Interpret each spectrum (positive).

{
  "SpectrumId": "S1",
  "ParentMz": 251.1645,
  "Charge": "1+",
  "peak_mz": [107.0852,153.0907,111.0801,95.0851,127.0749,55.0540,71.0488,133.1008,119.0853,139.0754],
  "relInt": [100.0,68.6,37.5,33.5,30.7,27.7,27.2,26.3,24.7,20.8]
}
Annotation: Likely formula C15H22O3 ([M+H]+, ion C15H23O3+). RT = 8.6 min.
Fragment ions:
- 153.0907 = C9H13O2+ (C6H10O lost)
- 139.0754 = C8H11O2+ (C7H12O lost)
- 133.1008 = C10H13+ (C5H10O3 lost)
- 127.0749 = C7H11O2+ (C8H12O lost)
- 119.0853 = C9H11+ (C6H12O3 lost)
- 111.0801 = C7H11O+ (C8H12O2 lost)
- 107.0852 = C8H11+ (C7H12O3 lost)
- 95.0851 = C7H11+ (C8H12O3 lost)
- 71.0488 = C4H7O+ (C11H16O2 lost)
- 55.0540 = C4H7+ (C11H16O3 lost)

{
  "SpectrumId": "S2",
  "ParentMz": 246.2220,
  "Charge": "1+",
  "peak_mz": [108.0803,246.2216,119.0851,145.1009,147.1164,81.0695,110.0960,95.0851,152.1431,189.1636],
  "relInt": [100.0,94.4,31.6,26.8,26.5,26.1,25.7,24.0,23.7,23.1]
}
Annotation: Composition C17H28N+; not identified further. RT = 7.4 min.
Fragment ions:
- 246.2216 = C17H28N+ precursor
- 189.1636 = C14H21+ (C3H7N lost)
- 152.1431 = C10H18N+ (C7H10 lost)
- 147.1164 = C11H15+ (C6H13N lost)
- 145.1009 = C11H13+ (C6H15N lost)
- 119.0851 = C9H11+ (C8H17N lost)
- 110.0960 = C7H12N+ (C10H16 lost)
- 108.0803 = C7H10N+ (C10H18 lost)
- 95.0851 = C7H11+ (C10H17N lost)
- 81.0695 = C6H9+ (C11H19N lost)

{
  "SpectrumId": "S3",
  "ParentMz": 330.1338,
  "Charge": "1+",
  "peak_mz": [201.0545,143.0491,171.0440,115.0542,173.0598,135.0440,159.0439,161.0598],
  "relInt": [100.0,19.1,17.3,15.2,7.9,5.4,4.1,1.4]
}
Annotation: Composition C18H20NO5+; not identified further. Class: Benzodioxoles. RT = 8.3 min.
Fragment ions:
- 201.0545 = C12H9O3+ (C6H11NO2 lost)
- 173.0598 = C11H9O2+ (C7H11NO3 lost)
- 171.0440 = C11H7O2+ (C7H13NO3 lost)
- 159.0439 = C10H7O2+ (C8H13NO3 lost)
- 143.0491 = C10H7O+ (C8H13NO4 lost)
- 135.0440 = C8H7O2+ (C10H13NO3 lost)
- 115.0542 = C9H7+

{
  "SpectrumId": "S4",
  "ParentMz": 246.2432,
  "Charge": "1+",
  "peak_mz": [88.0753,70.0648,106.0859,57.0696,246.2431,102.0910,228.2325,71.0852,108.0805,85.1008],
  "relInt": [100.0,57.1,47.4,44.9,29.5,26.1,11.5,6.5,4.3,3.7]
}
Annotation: Composition C14H32NO2+; not identified further. RT = 7.5 min.
Fragment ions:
- 246.2431 = C14H32NO2+ precursor
- 228.2325 = C14H30NO+ (H2O lost)
- 71.0852 = C5H11+ (C9H21NO2 lost)
- 57.0696 = C4H9+ (C10H23NO2 lost)

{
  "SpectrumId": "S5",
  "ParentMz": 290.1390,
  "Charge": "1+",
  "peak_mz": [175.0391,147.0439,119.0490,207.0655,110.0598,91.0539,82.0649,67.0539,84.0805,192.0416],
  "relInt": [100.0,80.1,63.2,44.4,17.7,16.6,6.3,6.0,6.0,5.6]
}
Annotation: Likely formula C16H19NO4 ([M+H]+, ion C16H20NO4+). Class: Cinnamic acids and derivatives. RT = 7.1 min.
Chance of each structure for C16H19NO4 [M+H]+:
- 0.16 COc1cc(C=CC(=O)N2C=CCCC2)cc(OC)c1O (in silico)
- 0.84 none of these
Fragment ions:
- 207.0655 = C11H11O4+ (C5H9N lost)
- 175.0391 = C10H7O3+ (C6H13NO lost)
- 147.0439 = C9H7O2+ (C7H13NO2 lost)
- 119.0490 = C8H7O+ (C8H13NO3 lost)
- 110.0598 = C6H8NO+ (C10H12O3 lost)
- 91.0539 = C7H7+ (C9H13NO4 lost)
- 84.0805 = C5H10N+
- 82.0649 = C5H8N+
- 67.0539 = C5H7+

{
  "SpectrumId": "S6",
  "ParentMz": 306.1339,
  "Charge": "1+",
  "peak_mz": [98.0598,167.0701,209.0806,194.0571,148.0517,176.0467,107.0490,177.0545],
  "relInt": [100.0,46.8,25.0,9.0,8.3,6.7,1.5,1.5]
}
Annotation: Composition C16H20NO5+; not identified further. RT = 7.0 min.
Fragment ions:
- 209.0806 = C11H13O4+ (C5H7NO lost)
- 167.0701 = C9H11O3+ (C7H9NO2 lost)
- 98.0598 = C5H8NO+

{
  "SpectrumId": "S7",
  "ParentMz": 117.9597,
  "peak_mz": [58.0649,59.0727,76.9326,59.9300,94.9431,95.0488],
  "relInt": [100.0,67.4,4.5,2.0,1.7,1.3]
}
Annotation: No confident match or formula. RT = 8.6 min

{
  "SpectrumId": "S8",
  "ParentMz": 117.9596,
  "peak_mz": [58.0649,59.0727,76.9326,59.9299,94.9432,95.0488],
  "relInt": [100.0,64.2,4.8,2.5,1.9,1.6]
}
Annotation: Unassigned. RT = 7.8 min

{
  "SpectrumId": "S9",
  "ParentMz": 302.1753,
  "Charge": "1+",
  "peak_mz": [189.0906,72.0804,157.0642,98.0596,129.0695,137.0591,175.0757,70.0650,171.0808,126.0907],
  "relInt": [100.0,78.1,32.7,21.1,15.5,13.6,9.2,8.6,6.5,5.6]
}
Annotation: Composition C18H24NO3+; not identified further. RT = 8.1 min.
Fragment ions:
- 189.0906 = C12H13O2+ (C6H11NO lost)
- 175.0757 = C11H11O2+ (C7H13NO lost)
- 171.0808 = C12H11O+ (C6H13NO2 lost)
- 157.0642 = C11H9O+ (C7H15NO2 lost)
- 137.0591 = C8H9O2+ (C10H15NO lost)
- 129.0695 = C10H9+ (C8H15NO3 lost)
- 126.0907 = C7H12NO+ (C11H12O2 lost)
- 98.0596 = C5H8NO+
- 72.0804 = C4H10N+
- 70.0650 = C4H8N+

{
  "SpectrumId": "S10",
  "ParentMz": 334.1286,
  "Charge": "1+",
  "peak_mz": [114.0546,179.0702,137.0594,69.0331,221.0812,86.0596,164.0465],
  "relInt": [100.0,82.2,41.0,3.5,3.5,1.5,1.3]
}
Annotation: Composition C17H20NO6+; not identified further. Class: Phenol esters. RT = 8.5 min.
Fragment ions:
- 179.0702 = C10H11O3+ (C7H9NO3 lost)
- 137.0594 = C8H9O2+ (C9H11NO4 lost)
- 114.0546 = C5H8NO2+

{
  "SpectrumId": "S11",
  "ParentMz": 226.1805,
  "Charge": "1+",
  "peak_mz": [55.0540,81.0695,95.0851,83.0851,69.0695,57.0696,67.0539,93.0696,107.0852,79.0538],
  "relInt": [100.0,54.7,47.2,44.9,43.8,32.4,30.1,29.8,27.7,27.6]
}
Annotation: Composition C13H24NO2+; not identified further. RT = 7.5 min.
Fragment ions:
- 107.0852 = C8H11+ (C5H13NO2 lost)
- 95.0851 = C7H11+ (C6H13NO2 lost)
- 93.0696 = C7H9+ (C6H15NO2 lost)
- 83.0851 = C6H11+ (C7H13NO2 lost)
- 81.0695 = C6H9+ (C7H15NO2 lost)
- 79.0538 = C6H7+ (C7H17NO2 lost)
- 69.0695 = C5H9+ (C8H15NO2 lost)
- 67.0539 = C5H7+ (C8H17NO2 lost)
- 57.0696 = C4H9+ (C9H15NO2 lost)
- 55.0540 = C4H7+ (C9H17NO2 lost)

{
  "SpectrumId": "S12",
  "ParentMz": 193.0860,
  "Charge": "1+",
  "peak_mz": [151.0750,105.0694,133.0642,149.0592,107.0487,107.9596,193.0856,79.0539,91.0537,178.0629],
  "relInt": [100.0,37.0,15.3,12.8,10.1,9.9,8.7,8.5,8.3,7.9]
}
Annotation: Composition C11H13O3+; not identified further. RT = 8.2 min.
Fragment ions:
- 193.0856 = C11H13O3+ precursor
- 151.0750 = C9H11O2+ (C2H2O lost)
- 149.0592 = C9H9O2+ (C2H4O lost)
- 133.0642 = C9H9O+ (C2H4O2 lost)
- 107.0487 = C7H7O+ (C4H6O2 lost)
- 105.0694 = C8H9+ (C3H4O3 lost)
- 91.0537 = C7H7+ (C4H6O3 lost)
- 79.0539 = C6H7+ (C5H6O3 lost)

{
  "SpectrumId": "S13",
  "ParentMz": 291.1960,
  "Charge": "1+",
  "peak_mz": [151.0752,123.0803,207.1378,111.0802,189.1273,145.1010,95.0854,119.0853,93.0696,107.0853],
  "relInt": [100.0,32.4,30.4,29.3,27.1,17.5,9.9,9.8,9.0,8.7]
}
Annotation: Composition C18H27O3+; not identified further. RT = 8.2 min.
Fragment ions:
- 207.1378 = C13H19O2+ (C5H8O lost)
- 189.1273 = C13H17O+ (C5H10O2 lost)
- 151.0752 = C9H11O2+ (C9H16O lost)
- 145.1010 = C11H13+ (C7H14O3 lost)
- 123.0803 = C8H11O+ (C10H16O2 lost)
- 119.0853 = C9H11+ (C9H16O3 lost)
- 111.0802 = C7H11O+ (C11H16O2 lost)
- 107.0853 = C8H11+ (C10H16O3 lost)
- 95.0854 = C7H11+ (C11H16O3 lost)
- 93.0696 = C7H9+ (C11H18O3 lost)

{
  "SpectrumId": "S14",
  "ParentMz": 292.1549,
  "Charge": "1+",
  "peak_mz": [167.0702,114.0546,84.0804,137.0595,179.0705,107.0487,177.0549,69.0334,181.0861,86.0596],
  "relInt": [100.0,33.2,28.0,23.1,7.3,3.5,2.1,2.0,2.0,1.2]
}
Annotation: Best ion formula, uncertain: C16H22NO4+. RT = 7.2 min.
Fragment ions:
- 179.0705 = C10H11O3+ (C6H11NO lost)
- 167.0702 = C9H11O3+ (C7H11NO lost)
- 137.0595 = C8H9O2+ (C8H13NO2 lost)
- 114.0546 = C5H8NO2+ (C11H14O2 lost)
- 84.0804 = C5H10N+

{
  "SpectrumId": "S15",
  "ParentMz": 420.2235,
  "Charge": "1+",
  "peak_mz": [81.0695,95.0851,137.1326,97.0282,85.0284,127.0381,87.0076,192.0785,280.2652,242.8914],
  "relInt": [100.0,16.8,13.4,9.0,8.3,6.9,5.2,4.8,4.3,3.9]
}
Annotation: Likely formula C19H30O9 ([M+NH4]+, ion C19H34NO9+). RT = 7.4 min.
Chance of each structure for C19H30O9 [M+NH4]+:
- 0.44 C=CC(C)(CCC=C(C)C)OC1OC(COC(=O)CC(=O)O)C(O)C(O)C1O
- 0.33 CC(C)=CCCC(C)=CCOC1OC(COC(=O)CC(=O)O)C(O)C(O)C1O
- 0.23 none of these
Fragment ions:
- 137.1326 = C10H17+
- 127.0381 = C6H7O3+
- 97.0282 = C5H5O2+
- 95.0851 = C7H11+
- 87.0076 = C3H3O3+
- 85.0284 = C4H5O2+
- 81.0695 = C6H9+

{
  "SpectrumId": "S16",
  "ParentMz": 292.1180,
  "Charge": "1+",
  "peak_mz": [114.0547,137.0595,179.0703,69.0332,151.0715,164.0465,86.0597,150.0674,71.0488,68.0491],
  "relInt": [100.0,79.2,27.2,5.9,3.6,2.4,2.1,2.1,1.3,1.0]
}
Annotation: Likely formula C15H17NO5 ([M+H]+, ion C15H18NO5+). Class: Phenols. RT = 6.9 min.
Chance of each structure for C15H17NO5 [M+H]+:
- 0.22 COc1cc(CCC(=O)N2CCC3OC3C2=O)ccc1O
- 0.04 COc1ccc(CCC(=O)N2CCC3OC3C2=O)cc1O (in silico)
- 0.74 none of these
Fragment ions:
- 179.0703 = C10H11O3+ (C5H7NO2 lost)
- 137.0595 = C8H9O2+ (C7H9NO3 lost)
- 114.0547 = C5H8NO2+ (C10H10O3 lost)
- 69.0332 = C4H5O+

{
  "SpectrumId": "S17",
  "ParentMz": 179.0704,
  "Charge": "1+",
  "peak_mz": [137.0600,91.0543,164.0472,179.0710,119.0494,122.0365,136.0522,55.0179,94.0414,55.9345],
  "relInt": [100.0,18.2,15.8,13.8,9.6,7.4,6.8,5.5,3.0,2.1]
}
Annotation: Composition C10H11O3+; not identified further. Class: Indanes. May be an in-source fragment of S16. RT = 6.9 min.
Fragment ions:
- 179.0710 = C10H11O3+ precursor
- 164.0472 = C9H8O3+•
- 137.0600 = C8H9O2+ (C2H2O lost)
- 119.0494 = C8H7O+ (C2H4O2 lost)
- 91.0543 = C7H7+ (C3H4O3 lost)
- 55.0179 = C3H3O+ (C7H8O2 lost)

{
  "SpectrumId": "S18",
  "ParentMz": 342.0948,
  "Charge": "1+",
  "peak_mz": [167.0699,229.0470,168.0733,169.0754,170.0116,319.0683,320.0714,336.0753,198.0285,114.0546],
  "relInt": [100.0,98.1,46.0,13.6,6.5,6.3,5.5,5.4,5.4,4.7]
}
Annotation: Likely formula C16H17NO6 ([M+Na]+, ion C16H17NNaO6+). This ion alone may not settle the call. RT = 6.8 min.
Fragment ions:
- 229.0470 = C11H10NaO4+ (C5H7NO2 lost)
- 167.0699 = C9H11O3+ (C7H6NNaO3 lost)
- 114.0546 = C5H8NO2+

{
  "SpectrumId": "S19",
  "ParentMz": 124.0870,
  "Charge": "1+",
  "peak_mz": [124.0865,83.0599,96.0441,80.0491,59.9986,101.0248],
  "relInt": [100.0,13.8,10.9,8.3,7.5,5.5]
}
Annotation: Composition C6H10N3+; not identified further. RT = 7.2 min.
Fragment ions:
- 124.0865 = C6H10N3+ precursor
- 83.0599 = C4H7N2+ (C2H3N lost)
- 80.0491 = C5H6N+ (CH4N2 lost)

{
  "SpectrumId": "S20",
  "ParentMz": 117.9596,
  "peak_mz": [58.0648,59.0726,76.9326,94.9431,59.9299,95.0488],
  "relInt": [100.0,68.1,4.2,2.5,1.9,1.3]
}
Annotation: No annotation. RT = 8.3 min

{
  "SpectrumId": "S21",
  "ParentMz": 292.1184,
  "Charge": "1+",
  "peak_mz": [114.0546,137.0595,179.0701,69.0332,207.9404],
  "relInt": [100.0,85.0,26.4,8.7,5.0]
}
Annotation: Likely formula C15H17NO5 ([M+H]+, ion C15H18NO5+). Class: Phenols. RT = 8.5 min.
Chance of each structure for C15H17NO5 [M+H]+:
- 0.19 COc1cc(CCC(=O)N2CCC3OC3C2=O)ccc1O
- 0.04 COc1ccc(CCC(=O)N2CCC3OC3C2=O)cc1O (in silico)
- 0.77 none of these
Fragment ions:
- 179.0701 = C10H11O3+ (C5H7NO2 lost)
- 137.0595 = C8H9O2+ (C7H9NO3 lost)
- 114.0546 = C5H8NO2+ (C10H10O3 lost)
- 69.0332 = C4H5O+

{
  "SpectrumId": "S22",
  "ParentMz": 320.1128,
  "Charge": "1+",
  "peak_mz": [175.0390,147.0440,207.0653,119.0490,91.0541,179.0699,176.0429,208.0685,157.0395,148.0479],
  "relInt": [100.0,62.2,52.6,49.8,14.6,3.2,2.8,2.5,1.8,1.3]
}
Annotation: Composition C16H18NO6+; not identified further. RT = 6.9 min.
Fragment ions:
- 207.0653 = C11H11O4+ (C5H7NO2 lost)
- 175.0390 = C10H7O3+ (C6H11NO3 lost)
- 147.0440 = C9H7O2+ (C7H11NO4 lost)
- 119.0490 = C8H7O+
- 91.0541 = C7H7+

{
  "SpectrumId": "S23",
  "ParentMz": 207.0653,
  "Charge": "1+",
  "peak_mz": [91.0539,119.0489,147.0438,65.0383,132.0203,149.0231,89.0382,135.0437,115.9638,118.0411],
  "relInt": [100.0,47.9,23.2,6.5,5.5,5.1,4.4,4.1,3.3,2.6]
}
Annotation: C11H12O5, seen as [M+H-H2O]+. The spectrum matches Sinapic acid, c1c(C=CC(=O)O)cc(OC)c(O)c1OC (MSI level 2). RT = 6.8 min.
Fragment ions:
- 149.0231 = C8H5O3+ (C3H6O lost)
- 147.0438 = C9H7O2+ coumaroyl acylium
- 135.0437 = C8H7O2+ (C3H4O2 lost)
- 119.0489 = C8H7O+ (C3H4O3 lost)
- 91.0539 = C7H7+ benzyl/tropylium
- 89.0382 = C7H5+ (C4H6O4 lost)
- 65.0383 = C5H5+ (C6H6O4 lost)

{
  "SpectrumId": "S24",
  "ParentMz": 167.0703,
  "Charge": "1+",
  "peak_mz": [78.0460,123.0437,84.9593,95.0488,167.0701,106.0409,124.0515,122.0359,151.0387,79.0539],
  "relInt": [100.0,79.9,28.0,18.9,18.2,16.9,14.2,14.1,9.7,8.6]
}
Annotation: Composition C9H11O3+; not identified further. Possibly formed in the source. RT = 6.8 min.
Fragment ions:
- 167.0701 = C9H11O3+ precursor
- 151.0387 = C8H7O3+ (CH4 lost)
- 124.0515 = C7H8O2+•
- 123.0437 = C7H7O2+ (C2H4O lost)
- 122.0359 = C7H6O2+•
- 106.0409 = C7H6O+•
- 95.0488 = C6H7O+ (C3H4O2 lost)
- 79.0539 = C6H7+ (C3H4O3 lost)
- 78.0460 = C6H6+•

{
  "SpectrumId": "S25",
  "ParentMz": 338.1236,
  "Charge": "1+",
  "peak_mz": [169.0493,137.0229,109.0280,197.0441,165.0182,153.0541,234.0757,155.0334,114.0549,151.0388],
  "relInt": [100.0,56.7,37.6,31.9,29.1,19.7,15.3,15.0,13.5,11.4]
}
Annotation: Composition C16H20NO7+; not identified further. RT = 8.7 min.
Fragment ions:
- 234.0757 = C12H12NO4+ (C4H8O3 lost)
- 197.0441 = C9H9O5+ (C7H11NO2 lost)
- 169.0493 = C8H9O4+ (C8H11NO3 lost)
- 165.0182 = C8H5O4+ (C8H15NO3 lost)
- 155.0334 = C7H7O4+ (C9H13NO3 lost)
- 153.0541 = C8H9O3+ (C8H11NO4 lost)
- 151.0388 = C8H7O3+ (C8H13NO4 lost)
- 137.0229 = C7H5O3+
- 114.0549 = C5H8NO2+
- 109.0280 = C6H5O2+

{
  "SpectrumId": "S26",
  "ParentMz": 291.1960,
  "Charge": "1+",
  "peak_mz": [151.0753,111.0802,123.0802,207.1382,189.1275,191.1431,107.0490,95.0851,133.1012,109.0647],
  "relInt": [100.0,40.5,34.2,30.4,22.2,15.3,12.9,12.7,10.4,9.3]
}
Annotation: Composition C18H27O3+; not identified further. RT = 8.6 min.
Fragment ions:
- 207.1382 = C13H19O2+ (C5H8O lost)
- 191.1431 = C13H19O+ (C5H8O2 lost)
- 189.1275 = C13H17O+ (C5H10O2 lost)
- 151.0753 = C9H11O2+ (C9H16O lost)
- 133.1012 = C10H13+ (C8H14O3 lost)
- 123.0802 = C8H11O+ (C10H16O2 lost)
- 111.0802 = C7H11O+ (C11H16O2 lost)
- 109.0647 = C7H9O+ (C11H18O2 lost)
- 107.0490 = C7H7O+ (C11H20O2 lost)
- 95.0851 = C7H11+ (C11H16O3 lost)

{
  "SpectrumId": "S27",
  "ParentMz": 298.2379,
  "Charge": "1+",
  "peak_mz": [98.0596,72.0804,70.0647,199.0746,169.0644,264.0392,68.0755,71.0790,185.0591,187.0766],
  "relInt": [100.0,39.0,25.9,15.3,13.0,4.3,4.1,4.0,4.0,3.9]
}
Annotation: Composition C17H32NO3+; not identified further. RT = 8.1 min.
Fragment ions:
- 98.0596 = C5H8NO+
- 72.0804 = C4H10N+
- 70.0647 = C4H8N+

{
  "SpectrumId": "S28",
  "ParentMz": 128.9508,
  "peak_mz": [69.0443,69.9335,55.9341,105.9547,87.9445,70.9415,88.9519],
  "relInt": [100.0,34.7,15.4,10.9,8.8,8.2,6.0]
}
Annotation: No annotation. RT = 7.7 min

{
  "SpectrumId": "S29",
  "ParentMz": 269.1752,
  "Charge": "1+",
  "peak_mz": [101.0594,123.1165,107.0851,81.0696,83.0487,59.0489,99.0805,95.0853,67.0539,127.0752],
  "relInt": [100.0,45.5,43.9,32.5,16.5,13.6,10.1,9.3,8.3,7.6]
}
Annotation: Composition C15H25O4+; not identified further. RT = 7.4 min.
Fragment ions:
- 127.0752 = C7H11O2+ (C8H14O2 lost)
- 123.1165 = C9H15+ (C6H10O4 lost)
- 107.0851 = C8H11+ (C7H14O4 lost)
- 101.0594 = C5H9O2+ (C10H16O2 lost)
- 99.0805 = C6H11O+ (C9H14O3 lost)
- 95.0853 = C7H11+ (C8H14O4 lost)
- 83.0487 = C5H7O+ (C10H18O3 lost)
- 81.0696 = C6H9+ (C9H16O4 lost)
- 67.0539 = C5H7+
- 59.0489 = C3H7O+

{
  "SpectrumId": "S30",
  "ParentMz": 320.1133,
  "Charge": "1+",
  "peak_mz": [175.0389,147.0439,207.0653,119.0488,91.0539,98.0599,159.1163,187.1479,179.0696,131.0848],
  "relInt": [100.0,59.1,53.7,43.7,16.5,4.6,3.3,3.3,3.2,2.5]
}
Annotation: Composition C16H18NO6+; not identified further. RT = 8.6 min.
Fragment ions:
- 207.0653 = C11H11O4+ (C5H7NO2 lost)
- 175.0389 = C10H7O3+ (C6H11NO3 lost)
- 147.0439 = C9H7O2+ (C7H11NO4 lost)
- 119.0488 = C8H7O+
- 98.0599 = C5H8NO+
- 91.0539 = C7H7+

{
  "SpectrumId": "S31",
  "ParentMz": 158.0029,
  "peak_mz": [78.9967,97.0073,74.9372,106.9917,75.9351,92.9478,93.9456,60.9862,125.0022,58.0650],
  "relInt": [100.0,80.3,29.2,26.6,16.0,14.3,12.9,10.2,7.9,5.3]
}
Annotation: No confident match or formula. RT = 8.2 min

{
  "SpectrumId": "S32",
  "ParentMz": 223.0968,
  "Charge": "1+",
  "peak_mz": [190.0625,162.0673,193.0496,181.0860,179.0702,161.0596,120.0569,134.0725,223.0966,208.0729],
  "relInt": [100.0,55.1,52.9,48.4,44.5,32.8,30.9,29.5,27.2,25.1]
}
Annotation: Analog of 6,7,8-trimethoxychromen-2-one (COc1cc2ccc(=O)oc2c(OC)c1OC); mass difference -13.9793, +H2 -O. Ion C12H15O4+, neutral C12H14O4. Probably a carbonyl reduced to CH2; the site is not known. The scaffold is a hypothesis. RT = 8.0 min.
Fragment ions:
- 223.0966 = C12H15O4+ precursor
- 208.0729 = C11H12O4+•
- 193.0496 = C10H9O4+ (C2H6 lost)
- 190.0625 = C11H10O3+•
- 181.0860 = C10H13O3+ (C2H2O lost)
- 179.0702 = C10H11O3+ (C2H4O lost)
- 162.0673 = C10H10O2+•
- 161.0596 = C10H9O2+ (C2H6O2 lost)
- 134.0725 = C9H10O+•
- 120.0569 = C8H8O+•

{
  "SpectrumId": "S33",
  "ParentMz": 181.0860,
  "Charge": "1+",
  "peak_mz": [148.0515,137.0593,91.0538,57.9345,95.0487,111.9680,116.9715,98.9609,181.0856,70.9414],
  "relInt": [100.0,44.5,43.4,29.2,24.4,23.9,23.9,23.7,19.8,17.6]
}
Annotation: Composition C10H13O3+; not identified further. Possibly formed in the source. RT = 8.1 min.
Fragment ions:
- 181.0856 = C10H13O3+ precursor
- 148.0515 = C9H8O2+•
- 137.0593 = C8H9O2+ (C2H4O lost)
- 95.0487 = C6H7O+ (C4H6O2 lost)
- 91.0538 = C7H7+ (C3H6O3 lost)

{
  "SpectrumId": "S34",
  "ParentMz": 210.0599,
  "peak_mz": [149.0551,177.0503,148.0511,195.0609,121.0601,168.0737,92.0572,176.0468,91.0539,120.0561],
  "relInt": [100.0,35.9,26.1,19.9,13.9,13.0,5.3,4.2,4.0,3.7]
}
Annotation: No annotation. RT = 6.8 min

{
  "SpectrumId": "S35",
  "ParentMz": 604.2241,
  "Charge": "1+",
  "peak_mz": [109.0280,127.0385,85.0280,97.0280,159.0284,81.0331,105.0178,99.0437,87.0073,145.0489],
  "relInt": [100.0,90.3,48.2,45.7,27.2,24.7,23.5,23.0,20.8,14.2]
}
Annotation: Likely formula C26H34O15 ([M+NH4]+, ion C26H38NO15+). RT = 7.1 min.
Fragment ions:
- 159.0284 = C6H7O5+
- 145.0489 = C6H9O4+
- 127.0385 = C6H7O3+
- 109.0280 = C6H5O2+
- 105.0178 = C3H5O4+
- 99.0437 = C5H7O2+
- 97.0280 = C5H5O2+
- 87.0073 = C3H3O3+
- 85.0280 = C4H5O2+
- 81.0331 = C5H5O+

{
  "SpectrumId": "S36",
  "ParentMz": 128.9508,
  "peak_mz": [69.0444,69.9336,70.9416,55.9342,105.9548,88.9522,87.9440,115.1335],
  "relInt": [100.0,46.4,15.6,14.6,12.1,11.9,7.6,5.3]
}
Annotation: No confident match or formula. RT = 7.3 min

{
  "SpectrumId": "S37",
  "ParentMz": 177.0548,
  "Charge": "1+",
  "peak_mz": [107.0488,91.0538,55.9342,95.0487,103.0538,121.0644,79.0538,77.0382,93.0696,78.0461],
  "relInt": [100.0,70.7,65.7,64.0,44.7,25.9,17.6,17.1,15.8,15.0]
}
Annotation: Composition C10H9O3+; not identified further. RT = 6.8 min.
Fragment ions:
- 121.0644 = C8H9O+ (C2O2 lost)
- 107.0488 = C7H7O+ (C3H2O2 lost)
- 103.0538 = C8H7+ (C2H2O3 lost)
- 95.0487 = C6H7O+ (C4H2O2 lost)
- 93.0696 = C7H9+ (C3O3 lost)
- 91.0538 = C7H7+ (C3H2O3 lost)
- 79.0538 = C6H7+ (C4H2O3 lost)
- 78.0461 = C6H6+•
- 77.0382 = C6H5+ (C4H4O3 lost)

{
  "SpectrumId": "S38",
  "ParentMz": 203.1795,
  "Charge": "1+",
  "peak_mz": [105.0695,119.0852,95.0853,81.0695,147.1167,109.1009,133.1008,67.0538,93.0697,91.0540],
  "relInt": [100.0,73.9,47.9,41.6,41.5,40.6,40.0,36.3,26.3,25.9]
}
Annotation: Composition C15H23+; not identified further. RT = 8.2 min.
Fragment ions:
- 147.1167 = C11H15+ (C4H8 lost)
- 133.1008 = C10H13+ (C5H10 lost)
- 119.0852 = C9H11+ (C6H12 lost)
- 109.1009 = C8H13+ (C7H10 lost)
- 105.0695 = C8H9+ (C7H14 lost)
- 95.0853 = C7H11+ (C8H12 lost)
- 93.0697 = C7H9+ (C8H14 lost)
- 91.0540 = C7H7+ (C8H16 lost)
- 81.0695 = C6H9+ (C9H14 lost)
- 67.0538 = C5H7+ (C10H16 lost)

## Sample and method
Species: Piper arboreum
Preparation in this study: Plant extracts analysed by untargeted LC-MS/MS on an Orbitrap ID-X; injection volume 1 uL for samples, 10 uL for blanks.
Method: Orbitrap ID-X, LC-MS/MS
Study: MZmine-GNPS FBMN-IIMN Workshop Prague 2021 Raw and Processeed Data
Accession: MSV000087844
